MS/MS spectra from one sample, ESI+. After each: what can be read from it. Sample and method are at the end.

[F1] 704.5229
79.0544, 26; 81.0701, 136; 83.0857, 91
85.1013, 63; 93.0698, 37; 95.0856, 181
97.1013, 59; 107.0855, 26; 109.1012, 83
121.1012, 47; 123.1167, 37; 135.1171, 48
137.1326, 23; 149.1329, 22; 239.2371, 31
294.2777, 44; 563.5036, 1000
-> PE 33:1, C38H74NO8P, [M+H]+; phosphatidylethanolamine by its class-specific fragments. It comes off at 1219 s.
Peaks:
81.0701 = C6H9+
83.0857 = C6H11+
85.1013 = C6H13+
95.0856 = C7H11+
97.1013 = C7H13+
109.1012 = C8H13+
121.1012 = C9H13+
135.1171 = C10H15+
563.5036 = C36H67O4+ loss of C2H8NO4P

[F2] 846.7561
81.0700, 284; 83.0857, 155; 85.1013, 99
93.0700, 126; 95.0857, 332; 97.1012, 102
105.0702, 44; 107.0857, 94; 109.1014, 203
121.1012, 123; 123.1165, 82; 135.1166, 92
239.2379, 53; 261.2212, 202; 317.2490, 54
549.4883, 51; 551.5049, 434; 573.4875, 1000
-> triacylglycerol; TG 50:3; C53H96O6; [M+NH4]+. It comes off at 1209 s.
Peaks:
81.0700 = C6H9+
83.0857 = C6H11+
85.1013 = C6H13+
93.0700 = C7H9+
95.0857 = C7H11+
97.1012 = C7H13+
105.0702 = C8H9+
107.0857 = C8H11+
109.1014 = C8H13+
121.1012 = C9H13+
123.1165 = C9H15+
135.1166 = C10H15+
239.2379 = C16H31O+
261.2212 = C18H29O+
317.2490 = C21H33O2+
549.4883 = C35H65O4+
551.5049 = C35H67O4+
573.4875 = C37H65O4+

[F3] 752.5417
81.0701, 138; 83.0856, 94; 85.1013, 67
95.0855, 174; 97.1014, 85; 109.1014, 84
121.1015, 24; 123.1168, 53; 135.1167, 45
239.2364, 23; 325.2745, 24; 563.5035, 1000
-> [M+NH4]+ of PG 33:1, C39H75O10P (rule-based lipid annotation). It comes off at 1219 s.
Peaks:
81.0701 = C6H9+
83.0856 = C6H11+
85.1013 = C6H13+
95.0855 = C7H11+
97.1014 = C7H13+
109.1014 = C8H13+
123.1168 = C9H15+
135.1167 = C10H15+
563.5035 = C36H67O4+ loss of C3H12NO6P

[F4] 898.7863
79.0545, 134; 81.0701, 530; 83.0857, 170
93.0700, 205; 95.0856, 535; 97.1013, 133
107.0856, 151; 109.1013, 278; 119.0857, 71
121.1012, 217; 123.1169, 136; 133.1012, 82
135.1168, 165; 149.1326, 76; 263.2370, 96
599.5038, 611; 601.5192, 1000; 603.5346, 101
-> Level 3: TG 54:5 | C57H100O6 | [M+NH4]+. It comes off at 1213 s.
Peaks:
79.0545 = C6H7+
81.0701 = C6H9+
83.0857 = C6H11+
93.0700 = C7H9+
95.0856 = C7H11+
97.1013 = C7H13+
107.0856 = C8H11+
109.1013 = C8H13+
119.0857 = C9H11+
121.1012 = C9H13+
123.1169 = C9H15+
133.1012 = C10H13+
135.1168 = C10H15+
149.1326 = C11H17+
263.2370 = C18H31O+
599.5038 = C39H67O4+
601.5192 = C39H69O4+
603.5346 = C39H71O4+

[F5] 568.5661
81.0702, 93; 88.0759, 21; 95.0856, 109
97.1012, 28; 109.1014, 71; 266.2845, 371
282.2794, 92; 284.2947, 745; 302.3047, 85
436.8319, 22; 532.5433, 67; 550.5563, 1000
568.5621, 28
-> Lipid Cer 36:0;O2 (C36H73NO3, [M+H]+), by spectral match. Class: ceramide. It comes off at 1230 s.
Peaks:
95.0856 = C7H11+
97.1012 = C7H13+
109.1014 = C8H13+
266.2845 = C18H36N+
284.2947 = C18H38NO+
302.3047 = C18H40NO2+
550.5563 = C36H72NO2+ loss of H2O
568.5621 = C36H74NO3+ (precursor)

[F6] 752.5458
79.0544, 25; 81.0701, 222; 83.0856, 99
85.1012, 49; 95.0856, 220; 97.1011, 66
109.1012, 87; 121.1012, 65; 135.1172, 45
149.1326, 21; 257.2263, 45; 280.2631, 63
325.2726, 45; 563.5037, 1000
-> Lipid: PG 33:1 (C39H75O10P, [M+NH4]+). Sum composition; the individual chains are not resolved. It comes off at 1222 s.
Peaks:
81.0701 = C6H9+
83.0856 = C6H11+
85.1012 = C6H13+
95.0856 = C7H11+
97.1011 = C7H13+
109.1012 = C8H13+
121.1012 = C9H13+
135.1172 = C10H15+
257.2263 = C19H29+
280.2631 = C18H34NO+
563.5037 = C36H67O4+ loss of C3H12NO6P

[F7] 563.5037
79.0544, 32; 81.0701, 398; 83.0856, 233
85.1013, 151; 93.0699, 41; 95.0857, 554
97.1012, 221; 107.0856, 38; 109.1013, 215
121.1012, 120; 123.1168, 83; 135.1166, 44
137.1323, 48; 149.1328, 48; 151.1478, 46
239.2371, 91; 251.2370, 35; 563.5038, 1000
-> Ion formula C36H67O4+; adduct and structure open. Likely class: Glycerolipids. Estimated probability 0.99. It comes off at 1213 s.
Peaks:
79.0544 = C6H7+
81.0701 = C6H9+
83.0856 = C6H11+
85.1013 = C6H13+
93.0699 = C7H9+
95.0857 = C7H11+
97.1012 = C7H13+
107.0856 = C8H11+
109.1013 = C8H13+
121.1012 = C9H13+
123.1168 = C9H15+
135.1166 = C10H15+
137.1323 = C10H17+
149.1328 = C11H17+
151.1478 = C11H19+
239.2371 = C16H31O+
251.2370 = C17H31O+
563.5038 = C36H67O4+ (precursor)

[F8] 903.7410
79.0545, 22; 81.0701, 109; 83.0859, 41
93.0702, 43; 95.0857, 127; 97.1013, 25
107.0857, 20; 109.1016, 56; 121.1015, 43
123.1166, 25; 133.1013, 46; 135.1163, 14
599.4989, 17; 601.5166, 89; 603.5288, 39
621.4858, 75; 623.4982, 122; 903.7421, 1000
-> Ion C57H100NaO6+, likely [M+Na]+ of C57H100O6; structure open. Likely class: Glycerolipids. Estimated probability 0.97. It comes off at 1216 s.
Peaks:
79.0545 = C6H7+
81.0701 = C6H9+
83.0859 = C6H11+
93.0702 = C7H9+
95.0857 = C7H11+
97.1013 = C7H13+
107.0857 = C8H11+
109.1016 = C8H13+
121.1015 = C9H13+
123.1166 = C9H15+
133.1013 = C10H13+
135.1163 = C10H15+
601.5166 = C37H70NaO4+
903.7421 = C57H100NaO6+ (precursor)

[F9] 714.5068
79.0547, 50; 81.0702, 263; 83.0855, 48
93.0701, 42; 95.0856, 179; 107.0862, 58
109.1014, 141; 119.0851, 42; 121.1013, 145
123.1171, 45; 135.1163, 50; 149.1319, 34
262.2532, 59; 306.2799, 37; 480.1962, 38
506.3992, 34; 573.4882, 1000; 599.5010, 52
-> Level 3: PE 34:3 | C39H72NO8P | [M+H]+. It comes off at 1211 s.
Peaks:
79.0547 = C6H7+
81.0702 = C6H9+
83.0855 = C6H11+
93.0701 = C7H9+
95.0856 = C7H11+
107.0862 = C8H11+
109.1014 = C8H13+
119.0851 = C9H11+
121.1013 = C9H13+
123.1171 = C9H15+
135.1163 = C10H15+
262.2532 = C18H32N+
573.4882 = C37H65O4+ loss of C2H8NO4P

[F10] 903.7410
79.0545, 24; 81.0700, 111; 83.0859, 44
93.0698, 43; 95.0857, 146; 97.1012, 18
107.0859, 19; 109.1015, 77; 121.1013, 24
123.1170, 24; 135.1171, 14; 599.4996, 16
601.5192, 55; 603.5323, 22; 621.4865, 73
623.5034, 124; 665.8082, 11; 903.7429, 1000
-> Ion C57H100NaO6+, likely [M+Na]+ of C57H100O6; structure open. Likely class: Glycerolipids. Estimated probability 0.98. It comes off at 1227 s.
Peaks:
79.0545 = C6H7+
81.0700 = C6H9+
83.0859 = C6H11+
93.0698 = C7H9+
95.0857 = C7H11+
97.1012 = C7H13+
107.0859 = C8H11+
109.1015 = C8H13+
121.1013 = C9H13+
123.1170 = C9H15+
135.1171 = C10H15+
599.4996 = C37H68NaO4+
603.5323 = C37H72NaO4+
903.7429 = C57H100NaO6+ (precursor)

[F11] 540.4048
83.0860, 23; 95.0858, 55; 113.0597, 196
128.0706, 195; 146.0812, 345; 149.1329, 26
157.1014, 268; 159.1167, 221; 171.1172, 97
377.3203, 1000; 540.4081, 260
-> Tentative composition C34H54NO4+. Likely class: Steroids and steroid derivatives. Estimated probability 0.87. It comes off at 1216 s.
Peaks:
95.0858 = C7H11+
113.0597 = C6H9O2+
128.0706 = C6H10NO2+
146.0812 = C6H12NO3+
157.1014 = C12H13+
159.1167 = C12H15+
171.1172 = C13H15+
377.3203 = C28H41+ loss of C6H13NO4
540.4081 = C34H54NO4+ (precursor)

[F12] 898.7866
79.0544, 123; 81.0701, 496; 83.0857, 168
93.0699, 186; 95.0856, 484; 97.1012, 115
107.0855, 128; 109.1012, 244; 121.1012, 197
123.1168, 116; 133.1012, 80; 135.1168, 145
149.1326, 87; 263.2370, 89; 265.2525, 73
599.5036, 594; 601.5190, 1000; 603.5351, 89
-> [M+NH4]+ of TG 54:5, C57H100O6 (rule-based lipid annotation). It comes off at 1218 s.
Peaks:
79.0544 = C6H7+
81.0701 = C6H9+
83.0857 = C6H11+
93.0699 = C7H9+
95.0856 = C7H11+
97.1012 = C7H13+
107.0855 = C8H11+
109.1012 = C8H13+
121.1012 = C9H13+
123.1168 = C9H15+
133.1012 = C10H13+
135.1168 = C10H15+
149.1326 = C11H17+
263.2370 = C18H31O+
265.2525 = C18H33O+
599.5036 = C39H67O4+
601.5190 = C39H69O4+
603.5351 = C39H71O4+

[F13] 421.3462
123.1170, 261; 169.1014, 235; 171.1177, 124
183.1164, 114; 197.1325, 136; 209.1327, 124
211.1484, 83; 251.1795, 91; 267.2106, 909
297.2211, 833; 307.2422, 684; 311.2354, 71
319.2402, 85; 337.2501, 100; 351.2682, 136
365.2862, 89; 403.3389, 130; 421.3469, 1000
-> The ion is best explained as C30H45O+. It comes off at 1217 s.
Peaks:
123.1170 = C9H15+
169.1014 = C13H13+
171.1177 = C13H15+
183.1164 = C14H15+
197.1325 = C15H17+
209.1327 = C16H17+
211.1484 = C16H19+
251.1795 = C19H23+ loss of C11H22O
267.2106 = C20H27+ loss of C10H18O
297.2211 = C21H29O+ loss of C9H16
307.2422 = C23H31+ loss of C7H14O
351.2682 = C25H35O+ loss of C5H10
421.3469 = C30H45O+ (precursor)

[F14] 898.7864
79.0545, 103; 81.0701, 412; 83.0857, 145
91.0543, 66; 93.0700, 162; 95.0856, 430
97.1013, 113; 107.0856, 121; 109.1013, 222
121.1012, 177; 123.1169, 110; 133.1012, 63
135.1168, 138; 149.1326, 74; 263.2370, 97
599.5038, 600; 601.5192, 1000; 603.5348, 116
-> Lipid: TG 54:5 (C57H100O6, [M+NH4]+). It comes off at 1229 s.
Peaks:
79.0545 = C6H7+
81.0701 = C6H9+
83.0857 = C6H11+
91.0543 = C7H7+
93.0700 = C7H9+
95.0856 = C7H11+
97.1013 = C7H13+
107.0856 = C8H11+
109.1013 = C8H13+
121.1012 = C9H13+
123.1169 = C9H15+
133.1012 = C10H13+
135.1168 = C10H15+
149.1326 = C11H17+
263.2370 = C18H31O+
599.5038 = C39H67O4+
601.5192 = C39H69O4+
603.5348 = C39H71O4+

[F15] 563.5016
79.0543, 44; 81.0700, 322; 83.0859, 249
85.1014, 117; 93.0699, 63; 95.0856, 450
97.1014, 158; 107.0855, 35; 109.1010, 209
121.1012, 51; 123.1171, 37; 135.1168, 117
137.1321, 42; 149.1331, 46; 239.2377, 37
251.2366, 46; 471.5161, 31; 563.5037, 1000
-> Ion C36H67O4+, likely [M+H-H2O]+ of C36H68O5; structure open. Likely class: Glycerolipids. Estimated probability 0.92. It comes off at 1218 s.
Peaks:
79.0543 = C6H7+
81.0700 = C6H9+
83.0859 = C6H11+
85.1014 = C6H13+
93.0699 = C7H9+
95.0856 = C7H11+
97.1014 = C7H13+
107.0855 = C8H11+
109.1010 = C8H13+
121.1012 = C9H13+
123.1171 = C9H15+
135.1168 = C10H15+
137.1321 = C10H17+
149.1331 = C11H17+
239.2377 = C16H31O+
251.2366 = C17H31O+
563.5037 = C36H67O4+ (precursor)

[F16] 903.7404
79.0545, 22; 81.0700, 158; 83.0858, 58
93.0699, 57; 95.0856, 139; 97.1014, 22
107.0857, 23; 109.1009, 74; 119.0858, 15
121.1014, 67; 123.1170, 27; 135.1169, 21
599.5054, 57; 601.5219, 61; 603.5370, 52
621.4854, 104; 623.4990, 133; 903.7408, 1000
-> Ion C57H100NaO6+, likely [M+Na]+ of C57H100O6; structure open. Likely class: Glycerolipids. Estimated probability 0.97. It comes off at 1233 s.
Peaks:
79.0545 = C6H7+
81.0700 = C6H9+
83.0858 = C6H11+
93.0699 = C7H9+
95.0856 = C7H11+
97.1014 = C7H13+
107.0857 = C8H11+
109.1009 = C8H13+
119.0858 = C9H11+
121.1014 = C9H13+
123.1170 = C9H15+
135.1169 = C10H15+
599.5054 = C39H67O4+
601.5219 = C39H69O4+
603.5370 = C39H71O4+
621.4854 = C39H66NaO4+
903.7408 = C57H100NaO6+ (precursor)

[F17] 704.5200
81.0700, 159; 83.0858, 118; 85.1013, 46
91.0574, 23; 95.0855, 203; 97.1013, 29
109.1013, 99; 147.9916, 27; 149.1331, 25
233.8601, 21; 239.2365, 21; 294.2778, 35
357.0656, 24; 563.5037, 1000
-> PE 33:1, C38H74NO8P, [M+H]+; phosphatidylethanolamine by its class-specific fragments. Sum composition; the individual chains are not resolved. It comes off at 1229 s.
Peaks:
81.0700 = C6H9+
83.0858 = C6H11+
85.1013 = C6H13+
95.0855 = C7H11+
109.1013 = C8H13+
563.5037 = C36H67O4+ loss of C2H8NO4P

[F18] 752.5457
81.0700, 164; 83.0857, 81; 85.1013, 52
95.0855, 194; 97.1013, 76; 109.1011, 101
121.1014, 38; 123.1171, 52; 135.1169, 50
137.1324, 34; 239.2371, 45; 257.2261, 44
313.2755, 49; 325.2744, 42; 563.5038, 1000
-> Lipid: PG 33:1 (C39H75O10P, [M+NH4]+). It comes off at 1212 s.
Peaks:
81.0700 = C6H9+
83.0857 = C6H11+
85.1013 = C6H13+
95.0855 = C7H11+
97.1013 = C7H13+
109.1011 = C8H13+
123.1171 = C9H15+
135.1169 = C10H15+
239.2371 = C16H31O+
257.2261 = C19H29+
325.2744 = C20H37O3+
563.5038 = C36H67O4+ loss of C3H12NO6P

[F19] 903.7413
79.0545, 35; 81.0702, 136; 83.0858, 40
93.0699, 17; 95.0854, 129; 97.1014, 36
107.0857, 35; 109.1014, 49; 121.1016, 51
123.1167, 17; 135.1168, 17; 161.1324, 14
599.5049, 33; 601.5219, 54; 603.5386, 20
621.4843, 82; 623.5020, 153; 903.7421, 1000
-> Ion C57H100NaO6+, likely [M+Na]+ of C57H100O6; structure open. Likely class: Glycerolipids. Estimated probability 0.97. It comes off at 1210 s.
Peaks:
79.0545 = C6H7+
81.0702 = C6H9+
83.0858 = C6H11+
93.0699 = C7H9+
95.0854 = C7H11+
97.1014 = C7H13+
107.0857 = C8H11+
109.1014 = C8H13+
121.1016 = C9H13+
123.1167 = C9H15+
135.1168 = C10H15+
161.1324 = C12H17+
599.5049 = C39H67O4+
601.5219 = C39H69O4+
621.4843 = C39H66NaO4+
903.7421 = C57H100NaO6+ (precursor)

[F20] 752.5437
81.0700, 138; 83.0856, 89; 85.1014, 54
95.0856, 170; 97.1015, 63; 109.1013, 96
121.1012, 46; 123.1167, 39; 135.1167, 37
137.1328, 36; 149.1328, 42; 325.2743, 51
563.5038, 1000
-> Level 3: PG 33:1 | C39H75O10P | [M+NH4]+. It comes off at 1216 s.
Peaks:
81.0700 = C6H9+
83.0856 = C6H11+
85.1014 = C6H13+
95.0856 = C7H11+
97.1015 = C7H13+
109.1013 = C8H13+
121.1012 = C9H13+
149.1328 = C11H17+
325.2743 = C20H37O3+
563.5038 = C36H67O4+ loss of C3H12NO6P

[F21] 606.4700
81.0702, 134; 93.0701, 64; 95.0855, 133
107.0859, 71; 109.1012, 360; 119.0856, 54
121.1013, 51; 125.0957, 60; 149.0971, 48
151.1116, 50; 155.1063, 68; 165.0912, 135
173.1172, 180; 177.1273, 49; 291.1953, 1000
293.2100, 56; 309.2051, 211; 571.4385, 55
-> Ion C36H64NO6+, likely [M+NH4]+ of C36H60O6; structure open. Estimated probability 0.91. It comes off at 1220 s.
Peaks:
81.0702 = C6H9+
93.0701 = C7H9+
95.0855 = C7H11+
107.0859 = C8H11+
109.1012 = C8H13+
119.0856 = C9H11+
121.1013 = C9H13+
125.0957 = C8H13O+
149.0971 = C10H13O+
151.1116 = C10H15O+
155.1063 = C9H15O2+
165.0912 = C10H13O2+
173.1172 = C9H17O3+
177.1273 = C12H17O+
291.1953 = C18H27O3+
309.2051 = C18H29O4+

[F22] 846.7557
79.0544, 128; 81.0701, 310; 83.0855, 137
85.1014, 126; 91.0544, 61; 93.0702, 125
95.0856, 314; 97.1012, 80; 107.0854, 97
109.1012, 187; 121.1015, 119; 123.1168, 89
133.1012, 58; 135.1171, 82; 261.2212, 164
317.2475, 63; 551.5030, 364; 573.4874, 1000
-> Lipid: TG 50:3 (C53H96O6, [M+NH4]+). It comes off at 1219 s.
Peaks:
79.0544 = C6H7+
81.0701 = C6H9+
83.0855 = C6H11+
85.1014 = C6H13+
91.0544 = C7H7+
93.0702 = C7H9+
95.0856 = C7H11+
97.1012 = C7H13+
107.0854 = C8H11+
109.1012 = C8H13+
121.1015 = C9H13+
123.1168 = C9H15+
133.1012 = C10H13+
135.1171 = C10H15+
261.2212 = C18H29O+
317.2475 = C21H33O2+
551.5030 = C35H67O4+
573.4874 = C37H65O4+

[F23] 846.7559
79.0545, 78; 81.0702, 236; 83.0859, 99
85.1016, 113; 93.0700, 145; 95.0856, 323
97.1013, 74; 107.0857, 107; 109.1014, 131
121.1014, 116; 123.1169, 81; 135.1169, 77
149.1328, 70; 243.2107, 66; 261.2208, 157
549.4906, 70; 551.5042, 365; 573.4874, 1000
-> [M+NH4]+ of TG 50:3, C53H96O6 (rule-based lipid annotation). Only the total of carbons and double bonds is known. It comes off at 1214 s.
Peaks:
79.0545 = C6H7+
81.0702 = C6H9+
83.0859 = C6H11+
85.1016 = C6H13+
93.0700 = C7H9+
95.0856 = C7H11+
97.1013 = C7H13+
107.0857 = C8H11+
109.1014 = C8H13+
121.1014 = C9H13+
123.1169 = C9H15+
135.1169 = C10H15+
149.1328 = C11H17+
243.2107 = C18H27+
261.2208 = C18H29O+
551.5042 = C35H67O4+
573.4874 = C37H65O4+

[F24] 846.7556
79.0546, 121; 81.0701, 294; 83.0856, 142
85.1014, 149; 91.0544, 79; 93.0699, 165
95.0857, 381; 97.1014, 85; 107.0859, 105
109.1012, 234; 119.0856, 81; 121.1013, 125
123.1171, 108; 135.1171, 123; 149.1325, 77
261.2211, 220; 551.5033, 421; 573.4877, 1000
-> triacylglycerol; TG 50:3; C53H96O6; [M+NH4]+. It comes off at 1225 s.
Peaks:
79.0546 = C6H7+
81.0701 = C6H9+
83.0856 = C6H11+
85.1014 = C6H13+
91.0544 = C7H7+
93.0699 = C7H9+
95.0857 = C7H11+
97.1014 = C7H13+
107.0859 = C8H11+
109.1012 = C8H13+
119.0856 = C9H11+
121.1013 = C9H13+
123.1171 = C9H15+
135.1171 = C10H15+
149.1325 = C11H17+
261.2211 = C18H29O+
551.5033 = C35H67O4+
573.4877 = C37H65O4+

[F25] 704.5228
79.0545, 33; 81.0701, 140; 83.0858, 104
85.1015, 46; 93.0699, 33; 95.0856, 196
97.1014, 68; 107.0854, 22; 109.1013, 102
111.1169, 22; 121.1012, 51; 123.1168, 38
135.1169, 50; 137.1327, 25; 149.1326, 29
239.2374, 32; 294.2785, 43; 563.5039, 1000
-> phosphatidylethanolamine; PE 33:1; C38H74NO8P; [M+H]+. It comes off at 1214 s.
Peaks:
81.0701 = C6H9+
83.0858 = C6H11+
85.1015 = C6H13+
95.0856 = C7H11+
97.1014 = C7H13+
109.1013 = C8H13+
121.1012 = C9H13+
135.1169 = C10H15+
294.2785 = C19H36NO+
563.5039 = C36H67O4+ loss of C2H8NO4P

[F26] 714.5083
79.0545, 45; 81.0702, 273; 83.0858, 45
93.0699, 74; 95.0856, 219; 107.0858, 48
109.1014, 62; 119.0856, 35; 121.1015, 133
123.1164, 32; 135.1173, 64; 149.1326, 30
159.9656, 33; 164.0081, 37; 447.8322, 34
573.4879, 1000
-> [M+H]+ of PE 34:3, C39H72NO8P (rule-based lipid annotation). It comes off at 1217 s.
Peaks:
79.0545 = C6H7+
81.0702 = C6H9+
83.0858 = C6H11+
93.0699 = C7H9+
95.0856 = C7H11+
107.0858 = C8H11+
109.1014 = C8H13+
121.1015 = C9H13+
135.1173 = C10H15+
573.4879 = C37H65O4+ loss of C2H8NO4P

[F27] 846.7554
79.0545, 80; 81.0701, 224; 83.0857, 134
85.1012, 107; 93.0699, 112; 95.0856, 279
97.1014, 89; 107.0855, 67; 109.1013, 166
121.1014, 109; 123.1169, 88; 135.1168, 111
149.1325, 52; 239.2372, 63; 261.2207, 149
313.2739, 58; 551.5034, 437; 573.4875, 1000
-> Level 3: TG 50:3 | C53H96O6 | [M+NH4]+. Sum composition; the individual chains are not resolved. It comes off at 1231 s.
Peaks:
79.0545 = C6H7+
81.0701 = C6H9+
83.0857 = C6H11+
85.1012 = C6H13+
93.0699 = C7H9+
95.0856 = C7H11+
97.1014 = C7H13+
107.0855 = C8H11+
109.1013 = C8H13+
121.1014 = C9H13+
123.1169 = C9H15+
135.1168 = C10H15+
149.1325 = C11H17+
239.2372 = C16H31O+
261.2207 = C18H29O+
313.2739 = C19H37O3+
551.5034 = C35H67O4+
573.4875 = C37H65O4+

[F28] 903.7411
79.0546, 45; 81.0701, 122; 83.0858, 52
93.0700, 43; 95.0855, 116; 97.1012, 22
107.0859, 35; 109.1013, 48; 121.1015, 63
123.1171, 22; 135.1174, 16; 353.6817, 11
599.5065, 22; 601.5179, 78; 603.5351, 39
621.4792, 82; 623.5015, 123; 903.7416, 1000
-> Ion C57H100NaO6+, likely [M+Na]+ of C57H100O6; structure open. Likely class: Glycerolipids. Estimated probability 0.98. It comes off at 1221 s.
Peaks:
79.0546 = C6H7+
81.0701 = C6H9+
83.0858 = C6H11+
93.0700 = C7H9+
95.0855 = C7H11+
97.1012 = C7H13+
107.0859 = C8H11+
109.1013 = C8H13+
121.1015 = C9H13+
123.1171 = C9H15+
135.1174 = C10H15+
903.7416 = C57H100NaO6+ (precursor)

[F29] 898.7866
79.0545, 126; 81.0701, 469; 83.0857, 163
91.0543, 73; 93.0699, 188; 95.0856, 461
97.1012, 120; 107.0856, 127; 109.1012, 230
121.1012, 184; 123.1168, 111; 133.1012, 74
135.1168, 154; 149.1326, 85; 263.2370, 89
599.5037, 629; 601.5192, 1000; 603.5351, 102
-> Lipid: TG 54:5 (C57H100O6, [M+NH4]+). It comes off at 1224 s.
Peaks:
79.0545 = C6H7+
81.0701 = C6H9+
83.0857 = C6H11+
91.0543 = C7H7+
93.0699 = C7H9+
95.0856 = C7H11+
97.1012 = C7H13+
107.0856 = C8H11+
109.1012 = C8H13+
121.1012 = C9H13+
123.1168 = C9H15+
133.1012 = C10H13+
135.1168 = C10H15+
149.1326 = C11H17+
263.2370 = C18H31O+
599.5037 = C39H67O4+
601.5192 = C39H69O4+
603.5351 = C39H71O4+

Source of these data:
Source: Fusarium culmorum
Acquired on: Q-Exactive
Study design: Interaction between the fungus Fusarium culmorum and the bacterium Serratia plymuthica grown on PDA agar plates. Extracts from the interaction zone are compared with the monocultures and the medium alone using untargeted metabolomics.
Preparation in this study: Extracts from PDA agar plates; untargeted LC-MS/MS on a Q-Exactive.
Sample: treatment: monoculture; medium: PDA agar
Title: Fusarium - Serratia Interaction
Repository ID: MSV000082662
